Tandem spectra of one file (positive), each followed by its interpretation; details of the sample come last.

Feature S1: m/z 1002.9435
71.086 25 C5H11+
81.071 83 C6H9+
83.086 55 C6H11+
85.102 29 C6H13+
95.086 100 C7H11+
97.102 58 C7H13+
109.102 38 C8H13+
116.968 29
121.101 37 C9H13+
123.117 24 C9H15+
135.117 31 C10H15+
195.036 34
603.535 38 C39H71O4+
703.657 80
704.660 21
729.669 32
731.691 52 C48H91O4+
743.684 24
Annotation: Likely formula C64H120O6 ([M+NH4]+, ion C64H124NO6+). Eluted at 20.1 min.

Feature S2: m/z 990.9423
69.071 43 C5H9+
71.086 59 C5H11+
81.071 78 C6H9+
83.086 58 C6H11+
85.102 42 C6H13+
95.086 100 C7H11+
97.102 44 C7H13+
109.102 50 C8H13+
123.117 29 C9H15+
563.500 25
577.518 42
591.532 25
691.659 79
703.656 30
705.674 26
717.675 90
731.693 33 C48H91O4+
745.708 34 C49H93O4+
Annotation: The ion is C63H124NO6+. Eluted at 20.2 min.

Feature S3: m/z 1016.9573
71.086 38 C5H11+
81.070 66 C6H9+
83.086 53 C6H11+
85.102 23 C6H13+
93.070 10 C7H9+
95.086 81 C7H11+
97.102 37 C7H13+
109.102 51 C8H13+
111.117 11 C8H15+
121.101 30 C9H13+
135.117 27 C10H15+
521.456 29
549.487 28
603.533 11
717.677 71 C47H89O4+
743.695 42 C49H91O4+
745.704 100
771.718 22
Annotation: [M+NH4]+ of TG 62:2, C65H122O6 (rule-based lipid annotation). Eluted at 20.2 min.

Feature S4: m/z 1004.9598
71.086 56 C5H11+
81.070 76 C6H9+
83.086 59 C6H11+
85.102 40 C6H13+
95.086 89 C7H11+
97.101 51 C7H13+
109.102 48 C8H13+
123.117 24 C9H15+
509.454 31
537.487 28
577.521 39 C37H69O4+
703.655 29
705.677 69 C46H89O4+
717.674 32
731.689 100
733.703 21
745.705 54
759.721 36
Annotation: Level 3: TG 61:1 | C64H122O6 | [M+NH4]+. Eluted at 20.3 min.

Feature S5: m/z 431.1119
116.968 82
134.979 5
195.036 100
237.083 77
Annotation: Not annotated. Eluted at 20.8 min.

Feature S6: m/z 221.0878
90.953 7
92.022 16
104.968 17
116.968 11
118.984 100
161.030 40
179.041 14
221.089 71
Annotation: Unknown. Eluted at 21.2 min.

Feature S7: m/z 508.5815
57.071 11 C4H9+
60.081 16 C3H10N+
63.046 2
71.086 5 C5H11+
73.029 2
89.060 3
116.969 2
133.086 3
256.299 3
277.302 3
360.689 3
508.581 100 C35H74N+ (precursor)
Annotation: The ion is C35H74N+. Eluted at 21.4 min.

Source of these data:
Sample origin: Homo sapiens
Instrument: Q-Exactive MS
Study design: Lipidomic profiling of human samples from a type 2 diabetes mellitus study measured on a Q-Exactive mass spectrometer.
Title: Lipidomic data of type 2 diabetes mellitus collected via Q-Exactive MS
Keywords: metabolomics
Repository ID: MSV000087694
